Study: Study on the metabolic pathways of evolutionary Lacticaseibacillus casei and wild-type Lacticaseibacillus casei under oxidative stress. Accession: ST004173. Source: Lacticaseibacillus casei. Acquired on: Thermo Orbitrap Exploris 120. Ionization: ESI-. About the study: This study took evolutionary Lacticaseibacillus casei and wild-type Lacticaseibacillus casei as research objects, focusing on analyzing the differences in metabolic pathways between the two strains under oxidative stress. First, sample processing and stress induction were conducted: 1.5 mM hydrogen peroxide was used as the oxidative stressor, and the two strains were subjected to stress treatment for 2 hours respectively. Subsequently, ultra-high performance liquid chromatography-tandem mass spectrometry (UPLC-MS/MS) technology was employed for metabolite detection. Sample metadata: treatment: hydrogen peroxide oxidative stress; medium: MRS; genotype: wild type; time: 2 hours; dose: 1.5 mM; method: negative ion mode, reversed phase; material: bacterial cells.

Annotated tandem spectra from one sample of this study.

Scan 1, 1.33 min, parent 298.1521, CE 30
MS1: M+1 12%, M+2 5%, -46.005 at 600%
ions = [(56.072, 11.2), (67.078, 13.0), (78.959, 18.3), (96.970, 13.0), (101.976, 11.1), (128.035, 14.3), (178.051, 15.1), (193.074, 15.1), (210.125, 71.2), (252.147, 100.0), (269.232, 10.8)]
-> Ion formula C12H20N5O4-; adduct and structure open. (p = 0.99).
Assigned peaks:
128.035: C5H6NO3-
178.051: C9H8NO3-
193.074: C8H9N4O2-
210.125: C10H16N3O2- (C2H4N2O2 lost)
252.147: C11H18N5O2- (CH2O2 lost)

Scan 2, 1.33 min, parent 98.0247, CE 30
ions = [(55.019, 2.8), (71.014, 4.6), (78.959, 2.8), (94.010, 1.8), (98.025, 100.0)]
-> Ion C4H4NO2-, likely [M-H]- of C4H5NO2; structure open. (p = 0.92).
Ranked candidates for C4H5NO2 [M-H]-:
0.18 Succinimide, O=C1CCC(=O)N1
0.04 Hymexazol, Cc1cc(O)no1
0.03 1,2-oxazol-4-ylmethanol, OCc1cnoc1
0.75 other
Assigned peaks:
55.019: C3H3O- (HNCO lost)
71.014: C3H3O2- (HCN lost)
98.025: precursor

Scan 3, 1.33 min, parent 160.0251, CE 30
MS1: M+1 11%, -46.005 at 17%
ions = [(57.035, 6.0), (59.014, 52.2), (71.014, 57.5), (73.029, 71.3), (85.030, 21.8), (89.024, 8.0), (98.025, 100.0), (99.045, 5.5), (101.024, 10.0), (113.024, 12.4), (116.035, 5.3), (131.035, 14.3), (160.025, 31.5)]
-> Ion formula C5H6NO5-; adduct and structure open. (p = 0.99).
Assigned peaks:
57.035: C3H5O-
59.014: C2H3O2-
71.014: C3H3O2- (C2H3NO3 lost)
73.029: C3H5O2- (C2HNO3 lost)
85.030: C4H5O2- (CHNO3 lost)
89.024: C3H5O3- (C2HNO2 lost)
98.025: C4H4NO2- (CH2O3 lost)
101.024: C4H5O3- (CHNO2 lost)
116.035: C4H6NO3- (CO2 lost)
160.025: precursor

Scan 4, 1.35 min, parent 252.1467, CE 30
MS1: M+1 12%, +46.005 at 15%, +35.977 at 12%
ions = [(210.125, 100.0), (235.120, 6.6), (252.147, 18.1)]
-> Ion formula C11H18N5O2-; adduct and structure open. Likely class: Carboxylic acids and derivatives. (p = 1.00).
Assigned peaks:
210.125: C10H16N3O2- (CH2N2 lost)
235.120: C11H15N4O2- (NH3 lost)
252.147: precursor

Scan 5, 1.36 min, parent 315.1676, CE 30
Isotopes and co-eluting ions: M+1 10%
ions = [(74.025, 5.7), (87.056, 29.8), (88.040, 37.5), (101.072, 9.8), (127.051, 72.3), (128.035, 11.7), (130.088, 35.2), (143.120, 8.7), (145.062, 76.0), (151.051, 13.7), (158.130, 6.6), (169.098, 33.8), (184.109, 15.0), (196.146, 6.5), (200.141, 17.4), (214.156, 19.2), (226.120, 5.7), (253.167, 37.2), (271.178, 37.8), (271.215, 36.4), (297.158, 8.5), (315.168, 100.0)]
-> Ion C13H23N4O5-, likely [M-H]- of C13H24N4O5; structure open. (p = 0.99).
Assigned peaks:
74.025: C2H4NO2-
87.056: C3H7N2O-
88.040: C3H6NO2-
101.072: C4H9N2O-
127.051: C5H7N2O2-
128.035: C5H6NO3-
130.088: C6H12NO2-
143.120: C7H15N2O-
145.062: C5H9N2O3-
151.051: C7H7N2O2-
158.130: C7H16N3O-
169.098: C8H13N2O2-
184.109: C8H14N3O2-
196.146: C10H18N3O-
200.141: C9H18N3O2-
214.156: C10H20N3O2-
226.120: C10H16N3O3- (C3H7NO2 lost)
253.167: C12H21N4O2- (CH2O3 lost)
271.178: C12H23N4O3- (CO2 lost)
297.158: C13H21N4O4- (H2O lost)
315.168: precursor

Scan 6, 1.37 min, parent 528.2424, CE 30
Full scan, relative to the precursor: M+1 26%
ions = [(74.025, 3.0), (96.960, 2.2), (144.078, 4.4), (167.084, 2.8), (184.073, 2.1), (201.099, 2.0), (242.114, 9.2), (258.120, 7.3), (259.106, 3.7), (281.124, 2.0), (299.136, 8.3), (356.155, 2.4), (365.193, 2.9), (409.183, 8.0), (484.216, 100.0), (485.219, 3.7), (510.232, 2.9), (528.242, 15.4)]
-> Ion C21H34N7O9-, likely [M-H]- of C21H35N7O9; structure open. Likely class: Polypeptides. (p = 0.98).
Assigned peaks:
144.078: C5H10N3O2-
242.114: C10H16N3O4-
299.136: C12H19N4O5-
484.216: C19H30N7O8- (C2H4O lost)
528.242: precursor

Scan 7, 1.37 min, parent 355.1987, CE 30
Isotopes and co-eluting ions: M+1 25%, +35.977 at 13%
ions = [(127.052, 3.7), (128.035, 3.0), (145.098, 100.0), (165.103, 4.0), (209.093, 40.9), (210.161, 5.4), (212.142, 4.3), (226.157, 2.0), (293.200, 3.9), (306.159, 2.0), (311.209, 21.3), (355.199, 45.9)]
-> Ion formula C16H27N4O5-; adduct and structure open. Likely class: Polypeptides. (p = 0.99).
Assigned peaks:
145.098: C6H13N2O2-
165.103: C9H13N2O-
209.093: C10H13N2O3-
210.161: C11H20N3O-
311.209: C15H27N4O3- (CO2 lost)
355.199: precursor

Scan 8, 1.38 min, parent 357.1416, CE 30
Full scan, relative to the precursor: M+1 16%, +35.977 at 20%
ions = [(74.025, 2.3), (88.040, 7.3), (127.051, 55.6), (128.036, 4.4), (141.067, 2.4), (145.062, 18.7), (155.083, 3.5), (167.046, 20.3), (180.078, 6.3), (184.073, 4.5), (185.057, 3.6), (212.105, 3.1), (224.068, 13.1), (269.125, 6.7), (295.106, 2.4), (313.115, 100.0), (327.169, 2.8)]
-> Ion C14H21N4O7-, likely [M-H]- of C14H22N4O7; structure open. Likely class: Polypeptides. (p = 0.96).
Ranked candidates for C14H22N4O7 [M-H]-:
0.14 CC(NC(=O)C(NC(=O)CNC(=O)C1CCC(=O)N1)C(C)O)C(=O)O (in silico)
0.03 CC(NC(=O)CNC(=O)C(NC(=O)C1CCC(=O)N1)C(C)O)C(=O)O (in silico)
0.83 other
Assigned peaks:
88.040: C3H6NO2-
127.051: C5H7N2O2-
128.036: C5H6NO3-
145.062: C5H9N2O3-
167.046: C7H7N2O3-
180.078: C8H10N3O2-
184.073: C7H10N3O3-
224.068: C9H10N3O4-
269.125: C11H17N4O4- (C3H4O3 lost)
313.115: C12H17N4O6- (C2H4O lost)

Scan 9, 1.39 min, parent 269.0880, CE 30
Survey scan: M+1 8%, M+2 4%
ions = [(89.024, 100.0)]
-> Ion formula C9H17O9-; adduct and structure open. (p = 0.93).
Assigned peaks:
89.024: C3H5O3-

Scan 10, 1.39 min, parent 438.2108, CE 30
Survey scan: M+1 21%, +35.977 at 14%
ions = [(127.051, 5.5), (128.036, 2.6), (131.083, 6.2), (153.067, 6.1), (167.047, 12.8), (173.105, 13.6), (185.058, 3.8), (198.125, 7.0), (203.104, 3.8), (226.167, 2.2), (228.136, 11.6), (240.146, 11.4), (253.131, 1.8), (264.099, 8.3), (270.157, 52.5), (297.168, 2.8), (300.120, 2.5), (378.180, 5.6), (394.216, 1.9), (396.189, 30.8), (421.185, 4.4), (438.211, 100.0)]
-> Ion C18H28N7O6-, likely [M-H]- of C18H29N7O6; structure open. Likely class: Polypeptides. (p = 1.00).
Ranked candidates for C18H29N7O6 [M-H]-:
0.19 N=C(N)NCCCC(NC(=O)C1CCCN1C(=O)CNC(=O)C1CCC(=O)N1)C(=O)O (in silico)
0.81 other
Assigned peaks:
127.051: C5H7N2O2-
128.036: C5H6NO3-
131.083: C5H11N2O2-
153.067: C7H9N2O2-
167.047: C7H7N2O3-
185.058: C8H5N6-
198.125: C9H16N3O2-
203.104: C8H15N2O4-
226.167: C10H20N5O-
228.136: C10H18N3O3-
264.099: C12H14N3O4-
270.157: C11H20N5O3-
297.168: C12H21N6O3-
300.120: C12H18N3O6-
396.189: C17H26N5O6- (CH2N2 lost)
421.185: C18H25N6O6- (NH3 lost)
438.211: precursor

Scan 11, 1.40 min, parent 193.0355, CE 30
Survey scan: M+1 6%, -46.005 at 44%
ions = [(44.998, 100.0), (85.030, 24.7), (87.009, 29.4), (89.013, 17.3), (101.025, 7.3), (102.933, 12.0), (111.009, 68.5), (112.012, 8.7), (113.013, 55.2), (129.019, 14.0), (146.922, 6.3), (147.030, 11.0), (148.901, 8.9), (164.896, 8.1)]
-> Ion formula C6H9O7-; adduct and structure open. (p = 1.00).
Assigned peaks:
44.998: CHO2-
85.030: C4H5O2-
87.009: C3H3O3-
101.025: C4H5O3- (C2H4O4 lost)
111.009: C5H3O3- (CH6O4 lost)
129.019: C5H5O4- (CH2O2 + H2O lost)
147.030: C5H7O5- (CH2O2 lost)

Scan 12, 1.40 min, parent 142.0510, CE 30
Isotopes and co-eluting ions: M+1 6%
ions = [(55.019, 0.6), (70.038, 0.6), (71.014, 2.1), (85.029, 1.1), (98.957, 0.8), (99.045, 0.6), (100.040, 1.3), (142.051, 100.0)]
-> Ion C6H8NO3-, likely [M-H]- of C6H9NO3; structure open. (p = 0.78).
Ranked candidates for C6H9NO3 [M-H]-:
0.07 1-acetylazetidine-2-carboxylic acid, CC(=O)N1CCC1C(=O)O
0.03 (2RS,3SR,4SR.5RS)-2,3 : 4,5-Diepoxyhexanamide, CC1OC1C1OC1C(=N)O
0.90 other
Assigned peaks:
55.019: C3H3O- (C3H5NO2 lost)
71.014: C3H3O2- (C3H5NO lost)
85.029: C4H5O2- (C2H3NO lost)
99.045: C5H7O2- (HNCO lost)
100.040: C4H6NO2- (C2H2O lost)
142.051: precursor

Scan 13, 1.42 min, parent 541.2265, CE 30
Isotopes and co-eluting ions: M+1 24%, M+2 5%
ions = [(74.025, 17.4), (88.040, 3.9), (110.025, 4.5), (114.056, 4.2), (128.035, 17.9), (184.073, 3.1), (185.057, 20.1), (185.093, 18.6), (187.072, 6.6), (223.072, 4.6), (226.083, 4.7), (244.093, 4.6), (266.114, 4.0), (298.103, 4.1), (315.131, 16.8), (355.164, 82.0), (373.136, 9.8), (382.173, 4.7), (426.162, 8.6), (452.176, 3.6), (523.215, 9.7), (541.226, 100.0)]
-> Ion formula C22H33N6O10-; adduct and structure open. (p = 0.99).
Assigned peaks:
74.025: C2H4NO2-
88.040: C3H6NO2-
110.025: C5H4NO2-
114.056: C5H8NO2-
128.035: C5H6NO3-
185.093: C8H13N2O3-
187.072: C7H11N2O4-
223.072: C10H11N2O4-
226.083: C9H12N3O4-
266.114: C12H16N3O4-
315.131: C12H19N4O6-
355.164: C17H25NO7-•
373.136: C14H21N4O8-
523.215: C22H31N6O9- (H2O lost)
541.226: precursor

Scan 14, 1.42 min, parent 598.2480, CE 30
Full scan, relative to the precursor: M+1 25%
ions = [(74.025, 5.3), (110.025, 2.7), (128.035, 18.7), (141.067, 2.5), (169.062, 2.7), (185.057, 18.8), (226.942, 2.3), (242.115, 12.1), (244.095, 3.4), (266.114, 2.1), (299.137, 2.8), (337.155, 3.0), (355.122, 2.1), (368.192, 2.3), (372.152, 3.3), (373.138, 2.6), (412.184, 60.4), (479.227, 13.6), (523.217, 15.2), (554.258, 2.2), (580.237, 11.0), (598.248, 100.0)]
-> Ion C24H36N7O11-, likely [M-H]- of C24H37N7O11; structure open. (p = 0.92).
Assigned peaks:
74.025: C2H4NO2-
110.025: C5H4NO2-
128.035: C5H6NO3-
141.067: C6H9N2O2-
169.062: C7H9N2O3-
185.057: C7H9N2O4-
242.115: C10H16N3O4-
244.095: C10H10N7O-
372.152: C14H22N5O7-
412.184: C17H26N5O7-
479.227: C21H31N6O7-
580.237: C24H34N7O10- (H2O lost)
598.248: precursor

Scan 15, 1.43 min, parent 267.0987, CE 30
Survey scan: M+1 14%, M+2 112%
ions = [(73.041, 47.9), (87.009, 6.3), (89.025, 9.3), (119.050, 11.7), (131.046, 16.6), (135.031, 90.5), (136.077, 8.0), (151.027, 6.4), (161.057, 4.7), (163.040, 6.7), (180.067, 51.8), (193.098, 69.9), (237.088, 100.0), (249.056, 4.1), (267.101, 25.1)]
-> Ion formula C12H15N2O5-; adduct and structure open. Likely class: Carboxylic acids and derivatives. May be an in-source fragment. (p = 1.00).
Assigned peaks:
73.041: C2H5N2O-
87.009: C3H3O3-
89.025: C3H5O3-
119.050: C8H7O-
131.046: C4H7N2O3-
136.077: C8H10NO-
161.057: C5H9N2O4-
163.040: C9H7O3-
180.067: C9H10NO3- (C3H5NO2 lost)
193.098: C10H13N2O2- (C2H2O3 lost)
237.088: C11H13N2O4- (CH2O lost)
267.101: precursor

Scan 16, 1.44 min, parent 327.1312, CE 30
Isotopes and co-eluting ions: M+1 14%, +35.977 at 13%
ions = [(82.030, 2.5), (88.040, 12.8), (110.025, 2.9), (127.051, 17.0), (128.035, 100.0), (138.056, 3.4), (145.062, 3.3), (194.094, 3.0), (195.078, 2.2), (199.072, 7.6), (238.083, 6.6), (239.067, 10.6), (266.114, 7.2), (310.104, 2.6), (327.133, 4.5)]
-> Ion formula C13H19N4O6-; adduct and structure open. (p = 0.97).
Ranked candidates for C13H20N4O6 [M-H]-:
0.10 Eisenin, CC(NC(=O)C(CCC(N)=O)NC(=O)C1CCC(=O)N1)C(=O)O
0.90 other
Assigned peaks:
88.040: C3H6NO2-
127.051: C5H7N2O2-
128.035: C5H6NO3-
199.072: C8H11N2O4-
238.083: C10H12N3O4- (C3H7NO2 lost)
239.067: C10H11N2O5- (C3H8N2O lost)
266.114: C12H16N3O4- (CH3NO2 lost)
327.133: precursor

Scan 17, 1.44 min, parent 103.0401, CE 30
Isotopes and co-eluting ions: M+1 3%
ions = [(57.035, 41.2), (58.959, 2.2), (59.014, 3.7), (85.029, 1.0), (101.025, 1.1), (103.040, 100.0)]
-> Ion formula C4H7O3-; adduct and structure open. (p = 1.00).
Assigned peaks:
57.035: C3H5O- (CH2O2 lost)
59.014: C2H3O2- (C2H4O lost)
103.040: precursor

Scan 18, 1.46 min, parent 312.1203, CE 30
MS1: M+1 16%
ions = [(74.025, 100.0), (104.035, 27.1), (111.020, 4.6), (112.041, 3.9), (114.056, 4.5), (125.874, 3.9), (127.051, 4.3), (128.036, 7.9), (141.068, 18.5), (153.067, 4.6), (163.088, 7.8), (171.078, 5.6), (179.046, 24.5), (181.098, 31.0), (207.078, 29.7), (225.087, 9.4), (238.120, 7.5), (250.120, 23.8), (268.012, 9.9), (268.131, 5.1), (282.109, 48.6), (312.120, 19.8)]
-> Ion C13H18N3O6-, likely [M-H]- of C13H19N3O6; structure open. (p = 0.99).
Ranked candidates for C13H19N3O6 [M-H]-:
0.14 O=C1CCC(C(=O)N2CCCC2C(=O)NC(CO)C(=O)O)N1 (in silico)
0.06 O=C(CCC1NC(=O)C2CCCN2C1=O)NC(CO)C(=O)O (in silico)
0.80 other
Assigned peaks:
74.025: C2H4NO2-
104.035: C3H6NO3-
111.020: C4H3N2O2-
114.056: C5H8NO2-
127.051: C5H7N2O2-
128.036: C5H6NO3-
141.068: C6H9N2O2-
153.067: C7H9N2O2-
163.088: C9H11N2O-
171.078: C7H11N2O3-
179.046: C8H7N2O3-
181.098: C9H13N2O2-
207.078: C10H11N2O3-
225.087: C10H13N2O4- (C3H5NO2 lost)
238.120: C11H16N3O3- (C2H2O3 lost)
250.120: C12H16N3O3- (CH2O3 lost)
268.131: C12H18N3O4- (CO2 lost)
282.109: C12H16N3O5- (CH2O lost)
312.120: precursor

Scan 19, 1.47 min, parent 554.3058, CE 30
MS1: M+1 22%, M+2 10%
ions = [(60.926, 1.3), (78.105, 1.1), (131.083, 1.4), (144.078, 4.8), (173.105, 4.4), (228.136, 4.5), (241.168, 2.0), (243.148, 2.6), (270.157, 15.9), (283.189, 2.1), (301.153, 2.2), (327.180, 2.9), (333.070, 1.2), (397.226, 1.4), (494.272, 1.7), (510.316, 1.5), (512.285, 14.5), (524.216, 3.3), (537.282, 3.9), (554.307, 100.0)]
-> Ion C23H40N9O7-, likely [M-H]- of C23H41N9O7; structure open. Likely class: Polypeptides. (p = 0.99).
Assigned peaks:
131.083: C5H11N2O2-
144.078: C5H10N3O2-
173.105: C6H13N4O2-
228.136: C10H18N3O3-
241.168: C11H21N4O2-
270.157: C11H20N5O3-
283.189: C12H23N6O2-
301.153: C13H17N8O-
494.272: C22H36N7O6- (CH4N2O lost)
510.316: C22H40N9O5- (CO2 lost)
512.285: C22H38N7O7- (CH2N2 lost)
554.307: precursor

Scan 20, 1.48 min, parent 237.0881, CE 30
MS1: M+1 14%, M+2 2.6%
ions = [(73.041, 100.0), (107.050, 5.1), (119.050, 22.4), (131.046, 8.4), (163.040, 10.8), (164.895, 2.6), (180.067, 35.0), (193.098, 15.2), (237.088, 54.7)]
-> C11H14N2O4, seen as [M-H]-. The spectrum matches Gly-Tyr, NCC(O)=NC(Cc1ccc(O)cc1)C(=O)O (MSI level 2). Compound class: Organic acids and derivatives > Carboxylic acids and derivatives. Possibly an in-source product of 15.
Assigned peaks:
73.041: C2H5N2O-
107.050: C7H7O-
119.050: C8H7O-
131.046: C4H7N2O3-
163.040: C9H7O3- (C2H6N2O lost)
180.067: C9H10NO3- (C2H3NO lost)
193.098: C10H13N2O2- (CO2 lost)
237.088: precursor
